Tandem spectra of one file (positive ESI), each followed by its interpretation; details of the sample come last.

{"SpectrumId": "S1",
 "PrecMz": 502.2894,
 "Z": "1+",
 "peak_list": [[69.0701, 6], [89.0597, 11, "C4H9O2+"], [95.0854, 8, "C7H11+"], [120.9660, 20], [195.0027, 13, "C3H9NaO6P+"], [339.2892, 28, "C21H39O3+"], [441.2373, 27, "C21H39NaO6P+ (loss of C2H7NO)"], [459.2479, 100, "C21H41NaO7P+ (loss of C2H5N)"], [460.2511, 10], [502.2892, 17, "C23H46NNaO7P+ precursor"]]}
Call: [M+Na]+ of LPE 18:1, C23H46NO7P; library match, given at the level the spectrum supports. The chain is known only by its carbons and double bonds. Compound class: lysophosphatidylethanolamine. RT = 6.3 min

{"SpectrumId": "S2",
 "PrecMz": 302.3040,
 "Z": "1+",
 "peak_list": [[57.0703, 7, "C4H9+"], [71.0857, 5, "C5H11+"], [72.0446, 15, "C3H6NO+"], [88.0757, 7, "C4H10NO+"], [212.2372, 12, "C14H30N+ (loss of C4H10O2)"], [240.2321, 100, "C15H30NO+ (loss of C3H10O)"], [241.2354, 9], [274.2736, 10, "C16H36NO2+ (loss of C2H4)"], [284.2940, 5, "C18H38NO+ (loss of H2O)"], [302.3045, 85, "C18H40NO2+ precursor"]]}
Call: Composition C18H40NO2+; not identified further. (p = 0.96). RT = 6.3 min.
Chance of each structure for C18H36O2 [M+NH4]+: stearic acid, CCCCCCCCCCCCCCCCCC(=O)O, p=0.30 | something else, p=0.70

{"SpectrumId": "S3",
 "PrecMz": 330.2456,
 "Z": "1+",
 "peak_list": [[67.0545, 29, "C5H7+"], [69.0701, 34, "C5H9+"], [81.0699, 70, "C6H9+"], [83.0856, 31, "C6H11+"], [95.0854, 65, "C7H11+"], [97.1011, 32, "C7H13+"], [109.1011, 40, "C8H13+"], [193.1949, 100, "C14H25+"], [217.1951, 39, "C16H25+"], [313.2187, 55, "C18H33O2S+ (loss of NH3)"]]}
Call: Formula C18H35NO2S ([M+H]+), rings plus double bonds: 2. No structure assigned. RT = 6.3 min

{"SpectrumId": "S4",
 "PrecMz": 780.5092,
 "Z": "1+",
 "peak_list": [[57.0704, 11, "C4H9+"], [71.0858, 25, "C5H11+"], [85.1013, 16, "C6H13+"], [87.0441, 41, "C4H7O2+"], [89.0597, 40, "C4H9O2+"], [103.0390, 100, "C4H7O3+"], [121.0648, 10, "C8H9O+"], [133.0860, 22], [247.2055, 14, "C17H27O+"], [291.2314, 15, "C19H31O2+"]]}
Call: Likely formula C39H70O14 ([M+NH4]+, ion C39H74NO14+). Class: Phenol ethers. (p = 0.98). RT = 6.7 min.
Chance of each structure for C39H70O14 [M+NH4]+: CCCCCCCCCc1ccc(OCCOCCOCCOCCOCCOCCOCCOCCOCCOCCOCCOCC(=O)O)cc1, p=0.43 | CCC(C)CCC(CC)c1ccc(OCCOCCOCCOCCOCCOCCOCCOCCOCCOCCOCCOCC(=O)O)cc1, p=0.06 | something else, p=0.51

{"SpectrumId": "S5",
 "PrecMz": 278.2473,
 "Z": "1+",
 "peak_list": [[67.0546, 58, "C5H7+"], [81.0700, 100, "C6H9+"], [95.0855, 98, "C7H11+"], [109.1012, 58, "C8H13+"], [121.1012, 35, "C9H13+"], [123.1168, 41, "C9H15+"], [135.1168, 31, "C10H15+"], [243.2106, 35, "C18H27+ (loss of H2O + NH3)"], [261.2211, 62, "C18H29O+ (loss of NH3)"], [278.2473, 36, "C18H32NO+ precursor"]]}
Call: Composition C18H32NO+; not identified further. (p = 0.96). RT = 6.8 min

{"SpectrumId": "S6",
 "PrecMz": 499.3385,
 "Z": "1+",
 "peak_list": [[71.0857, 3, "C5H11+"], [87.0441, 3, "C4H7O2+"], [89.0597, 3], [95.0854, 2, "C7H11+"], [103.0388, 4, "C4H7O3+"], [237.1825, 4, "C13H26NaO2+"], [281.2081, 6, "C15H30NaO3+"], [335.2543, 4, "C19H36NaO3+"], [481.3286, 12, "C29H46NaO4+ (loss of H2O)"], [499.3382, 100, "C29H48NaO5+ precursor"]]}
Call: Likely formula C29H48O5 ([M+Na]+, ion C29H48NaO5+). (p = 0.96). RT = 6.8 min.
Chance of each structure for C29H48O5 [M+Na]+: CC1=C(C)C(=O)C(CCC(C)(O)CCCC(C)CCCC(C)CCCC(C)C(=O)O)=C(C)C1=O, p=0.16 | Cc1c(C)c2c(c(C)c1O)CCC(C)(CCCC(C)CCCC(C)(O)CCCC(C)C(=O)O)O2 (in silico), p=0.05 | something else, p=0.79

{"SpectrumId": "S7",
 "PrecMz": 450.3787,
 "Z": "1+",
 "peak_list": [[57.0339, 36, "C3H5O+"], [69.0701, 30, "C5H9+"], [75.0443, 56, "C3H7O2+"], [81.0700, 66, "C6H9+"], [83.0856, 50, "C6H11+"], [95.0855, 100, "C7H11+"], [97.1011, 79, "C7H13+"], [109.1011, 56, "C8H13+"], [111.1168, 39, "C8H15+"], [123.1167, 32, "C9H15+"]]}
Call: Likely formula C24H48O6 ([M+NH4]+, ion C24H52NO6+). Class: Fatty Acyls. (p = 0.96). RT = 6.9 min

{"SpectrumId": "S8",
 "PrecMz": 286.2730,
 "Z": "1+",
 "peak_list": [[57.0703, 9, "C4H9+"], [62.0604, 8, "C2H8NO+"], [71.0857, 6, "C5H11+"], [72.0446, 9, "C3H6NO+"], [240.2686, 8, "C16H34N+ (loss of CH2O2)"], [258.2787, 100, "C16H36NO+ (loss of CO)"], [259.2820, 6], [268.2629, 39, "C17H34NO+ (loss of H2O)"], [286.2734, 40, "C17H36NO2+ precursor"]]}
Call: Likely formula C17H35NO2 ([M+H]+, ion C17H36NO2+). (p = 0.93). RT = 7.1 min

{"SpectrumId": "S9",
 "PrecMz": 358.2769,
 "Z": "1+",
 "peak_list": [[61.0110, 25, "C2H5S+"], [67.0545, 15, "C5H7+"], [69.0702, 40, "C5H9+"], [81.0699, 35, "C6H9+"], [83.0856, 35, "C6H11+"], [95.0855, 42, "C7H11+"], [97.1011, 31, "C7H13+"], [109.1011, 27, "C8H13+"], [133.1011, 18], [341.2509, 100, "C20H37O2S+ (loss of NH3)"]]}
Call: Ion C20H40NO2S+; neutral C20H39NO2S, RDBE 2; structure open. RT = 7.1 min

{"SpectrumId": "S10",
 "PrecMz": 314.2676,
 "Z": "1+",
 "peak_list": [[57.0703, 19, "C4H9+"], [67.0545, 5, "C5H7+"], [71.0858, 17, "C5H11+"], [76.0395, 100, "C2H6NO2+"], [81.0700, 10, "C6H9+"], [83.0855, 6, "C6H11+"], [85.1012, 11, "C6H13+"], [95.0854, 17, "C7H11+"], [109.1011, 9, "C8H13+"], [123.1167, 5, "C9H15+"]]}
Call: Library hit: N-palmitoylglycine; C18H35NO3; [M+H]+; CCCCCCCCCCCCCCCC(=O)NCC(=O)O. The spectrum does not place double bonds or branches. Class: Carboxylic acids and derivatives. RT = 7.1 min

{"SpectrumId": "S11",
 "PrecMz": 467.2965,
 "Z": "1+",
 "peak_list": [[71.0494, 5, "C4H7O+"], [81.0700, 5, "C6H9+"], [95.0854, 7, "C7H11+"], [121.1010, 6, "C9H13+"], [151.0754, 9, "C9H11O2+"], [227.2005, 59, "C14H27O2+"], [228.2039, 14], [347.2560, 19, "C20H36NaO3+"], [407.2782, 32], [467.2979, 100, "C24H44NaO7+ precursor"]]}
Call: Likely formula C24H44O7 ([M+Na]+, ion C24H44NaO7+). (p = 0.96). RT = 7.2 min

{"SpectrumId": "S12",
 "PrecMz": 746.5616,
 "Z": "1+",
 "peak_list": [[57.0703, 21, "C4H9+"], [71.0857, 25, "C5H11+"], [73.0650, 8, "C4H9O+"], [85.1012, 16, "C6H13+"], [87.0440, 14, "C4H7O2+"], [89.0597, 100, "C4H9O2+"], [117.0909, 8, "C6H13O2+"], [133.0858, 49], [177.1120, 14, "C8H17O4+"], [447.3460, 5]]}
Call: Likely formula C37H76O13 ([M+NH4]+, ion C37H80NO13+). Class: Organooxygen compounds. (p = 0.96). RT = 7.2 min.
Chance of each structure for C37H76O13 [M+NH4]+: CCCCCCCCCCCCCOCCOCCOCCOCCOCCOCCOCCOCCOCCOCCOCCOCCO, p=0.30 | CC(C)CCCCCCCCCCOCCOCCOCCOCCOCCOCCOCCOCCOCCOCCOCCOCCO, p=0.06 | something else, p=0.64

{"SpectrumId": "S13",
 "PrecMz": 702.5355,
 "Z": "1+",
 "peak_list": [[57.0703, 26, "C4H9+"], [71.0858, 26, "C5H11+"], [73.0650, 9, "C4H9O+"], [85.1012, 17, "C6H13+"], [87.0441, 13, "C4H7O2+"], [89.0597, 100, "C4H9O2+"], [117.0909, 8, "C6H13O2+"], [133.0859, 47], [177.1121, 13, "C8H17O4+"], [255.2316, 7, "C16H31O2+"]]}
Call: Likely formula C35H72O12 ([M+NH4]+, ion C35H76NO12+). Class: Organooxygen compounds. (p = 0.95). RT = 7.2 min.
Chance of each structure for C35H72O12 [M+NH4]+: CCCCCCCCCCCCCOCCOCCOCCOCCOCCOCCOCCOCCOCCOCCOCCO, p=0.30 | CC(C)CCCCCCCCCCOCCOCCOCCOCCOCCOCCOCCOCCOCCOCCOCCO, p=0.08 | something else, p=0.62

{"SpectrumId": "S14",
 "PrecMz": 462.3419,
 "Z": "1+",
 "peak_list": [[71.0494, 61, "C4H7O+"], [81.0700, 57, "C6H9+"], [95.0854, 86, "C7H11+"], [109.1011, 100, "C8H13+"], [121.1011, 74, "C9H13+"], [135.1168, 75, "C10H15+"], [165.0910, 98, "C10H13O2+"], [191.1793, 78, "C14H23+"], [209.1899, 75, "C14H25O+"], [269.2105, 54, "C16H29O3+"]]}
Call: Likely formula C24H44O7 ([M+NH4]+, ion C24H48NO7+). (p = 0.99). RT = 7.2 min

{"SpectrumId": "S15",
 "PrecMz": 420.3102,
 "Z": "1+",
 "peak_list": [[81.0700, 6, "C6H9+"], [95.0855, 7, "C7H11+"], [109.1012, 5, "C8H13+"], [119.0491, 6, "C8H7O+"], [123.0440, 7, "C7H7O2+"], [136.0756, 100, "C8H10NO+"], [147.0438, 6, "C9H7O2+"], [165.0545, 63, "C9H9O3+"], [182.0810, 88, "C9H12NO3+"], [361.2348, 9]]}
Call: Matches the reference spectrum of Tyr-C16:0. Formula C25H41NO4, ion [M+H]+, structure CCCCCCCCCCCCCCCC(=O)NC(Cc1ccc(O)cc1)C(=O)O. The spectrum does not place double bonds or branches. Belongs to Organic acids and derivatives > Carboxylic acids and derivatives. RT = 7.2 min

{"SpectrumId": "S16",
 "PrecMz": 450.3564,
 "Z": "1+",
 "peak_list": [[60.0811, 28, "C3H10N+"], [69.0701, 64, "C5H9+"], [81.0700, 68, "C6H9+"], [85.0284, 58, "C4H5O2+"], [95.0854, 36, "C7H11+"], [109.1011, 23, "C8H13+"], [123.1167, 18, "C9H15+"], [137.1324, 14, "C10H17+"], [144.1020, 10, "C7H14NO2+"], [450.3571, 100, "C27H48NO4+ precursor"]]}
Call: Composition C27H48NO4+; not identified further. (p = 0.99). RT = 7.2 min

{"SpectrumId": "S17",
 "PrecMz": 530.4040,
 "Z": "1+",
 "peak_list": [[57.0703, 42, "C4H9+"], [71.0858, 86, "C5H11+"], [85.1012, 52, "C6H13+"], [87.0441, 31, "C4H7O2+"], [89.0597, 100], [121.0647, 46, "C8H9O+"], [133.0858, 61], [247.2054, 45, "C17H27O+"], [275.1097, 45], [291.2310, 41, "C19H31O2+"]]}
Call: Likely formula C29H52O7 ([M+NH4]+, ion C29H56NO7+). (p = 0.97). RT = 7.3 min.
Chance of each structure for C29H52O7 [M+NH4]+: CCCCCCCCCc1ccc(OCCOCCOCCOCCOCCOCCOCC)cc1, p=0.06 | CCCCCCCCCCCc1ccc(OCCOCCOCCOCCOCCOCCO)cc1 (in silico), p=0.05 | something else, p=0.89

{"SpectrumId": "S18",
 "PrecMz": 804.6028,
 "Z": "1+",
 "peak_list": [[57.0703, 30, "C4H9+"], [71.0858, 34, "C5H11+"], [73.0650, 12, "C4H9O+"], [81.0700, 10, "C6H9+"], [85.1012, 20, "C6H13+"], [87.0441, 25, "C4H7O2+"], [89.0597, 100, "C4H9O2+"], [117.0910, 10, "C6H13O2+"], [133.0858, 48], [177.1122, 12, "C8H17O4+"]]}
Call: Likely formula C40H82O14 ([M+NH4]+, ion C40H86NO14+). Class: Organooxygen compounds. (p = 0.91). RT = 7.3 min.
Chance of each structure for C40H82O14 [M+NH4]+: CCCCCCCCCCCCCCOCCOCCOCCOCCOCCOCCOCCOCCOCCOCCOCCOCCOCCO, p=0.51 | something else, p=0.49

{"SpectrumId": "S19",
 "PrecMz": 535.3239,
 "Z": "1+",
 "peak_list": [[67.0546, 12, "C5H7+"], [81.0700, 17, "C6H9+"], [89.0598, 19], [95.0855, 15, "C7H11+"], [121.1013, 11, "C9H13+"], [133.0858, 10], [283.2626, 13, "C18H35O2+"], [415.2813, 27, "C24H40NaO4+"], [475.3022, 40, "C26H44NaO6+ (loss of C2H4O2)"], [535.3237, 100, "C28H48NaO8+ precursor"]]}
Call: Likely formula C28H48O8 ([M+Na]+, ion C28H48NaO8+). (p = 0.95). RT = 7.7 min

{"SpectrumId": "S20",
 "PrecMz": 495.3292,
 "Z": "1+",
 "peak_list": [[57.0704, 4, "C4H9+"], [71.0495, 4, "C4H7O+"], [81.0700, 6, "C6H9+"], [89.0598, 4], [95.0855, 7, "C7H11+"], [121.1012, 6, "C9H13+"], [375.2881, 17], [379.2463, 5, "C20H36NaO5+"], [435.3114, 34, "C26H43O5+ (loss of H5NaO2)"], [495.3302, 100, "C26H48NaO7+ precursor"]]}
Call: Likely formula C26H48O7 ([M+Na]+, ion C26H48NaO7+). (p = 0.99). RT = 7.7 min

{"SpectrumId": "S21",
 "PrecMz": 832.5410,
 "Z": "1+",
 "peak_list": [[67.0546, 58, "C5H7+"], [81.0701, 89, "C6H9+"], [89.0598, 90, "C4H9O2+"], [93.0699, 56, "C7H9+"], [95.0856, 100, "C7H11+"], [109.1012, 56, "C8H13+"], [121.1011, 84, "C9H13+"], [135.1167, 55, "C10H15+"], [149.1328, 46, "C11H17+"], [395.3664, 71, "C29H47+"]]}
Call: C43H78NO14+ fits the precursor and fragments; [M+NH4]+ of C43H74O14. Structure not assigned. RT = 8.2 min

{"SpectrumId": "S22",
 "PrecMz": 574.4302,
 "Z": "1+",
 "peak_list": [[67.0545, 33, "C5H7+"], [69.0702, 32, "C5H9+"], [81.0700, 83, "C6H9+"], [83.0855, 38, "C6H11+"], [95.0855, 100, "C7H11+"], [97.1012, 43, "C7H13+"], [109.1012, 76, "C8H13+"], [123.1167, 52, "C9H15+"], [135.1167, 30, "C10H15+"], [317.3199, 59, "C23H41+"]]}
Call: Likely formula C31H56O8 ([M+NH4]+, ion C31H60NO8+). (p = 0.99). RT = 8.5 min

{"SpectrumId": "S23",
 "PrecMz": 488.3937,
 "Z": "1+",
 "peak_list": [[57.0704, 34, "C4H9+"], [69.0702, 58, "C5H9+"], [81.0701, 52, "C6H9+"], [83.0857, 77, "C6H11+"], [95.0855, 65, "C7H11+"], [97.1012, 100, "C7H13+"], [109.1013, 49, "C8H13+"], [111.1169, 70, "C8H15+"], [123.1167, 51, "C9H15+"], [125.1325, 30, "C9H17+"]]}
Call: Composition C27H54NO6+; not identified further. (p = 0.98). RT = 8.7 min

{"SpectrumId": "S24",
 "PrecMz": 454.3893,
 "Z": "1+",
 "peak_list": [[60.0812, 12, "C3H10N+"], [85.0285, 100, "C4H5O2+"], [199.1702, 4, "C12H23O2+"], [227.1282, 5, "C12H19O4+"], [454.3890, 36, "C27H52NO4+ precursor"]]}
Call: Composition C27H52NO4+; not identified further. Class: Fatty Acyls. (p = 1.00). RT = 8.9 min

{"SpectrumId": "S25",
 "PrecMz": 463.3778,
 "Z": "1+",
 "peak_list": [[57.0703, 32, "C4H9+"], [69.0702, 16, "C5H9+"], [71.0858, 36, "C5H11+"], [85.1012, 22, "C6H13+"], [127.0753, 66, "C7H11O2+"], [139.0753, 100, "C8H11O2+"], [177.0910, 22, "C11H13O2+"], [347.3307, 22, "C24H43O+"], [445.3675, 41, "C29H49O3+ (loss of H2O)"], [463.3780, 36, "C29H51O4+ precursor"]]}
Call: Composition C29H51O4+; not identified further. (p = 0.98). RT = 8.9 min

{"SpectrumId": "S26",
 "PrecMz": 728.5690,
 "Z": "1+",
 "peak_list": [[56.0498, 6, "C3H6N+"], [59.0495, 7, "C3H7O+"], [69.0700, 13, "C5H9+"], [83.0854, 6, "C6H11+"], [89.0599, 6], [135.1163, 7, "C10H15+"], [259.2417, 13, "C19H31+"], [272.2578, 16, "C16H34NO2+"], [276.2679, 100, "C19H34N+"], [530.4929, 21, "C35H64NO2+"]]}
Call: Lipid HexCer 35:2;O3 (C41H77NO9, [M+H]+); chains and positions are not fixed. (p = 0.92). RT = 9.1 min

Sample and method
Organism: Homo sapiens
Instrument: Q Exactive
Study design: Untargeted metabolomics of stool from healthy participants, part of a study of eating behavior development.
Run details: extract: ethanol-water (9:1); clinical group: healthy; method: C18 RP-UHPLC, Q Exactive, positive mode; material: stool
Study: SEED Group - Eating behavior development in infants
Tags: Metabolomics
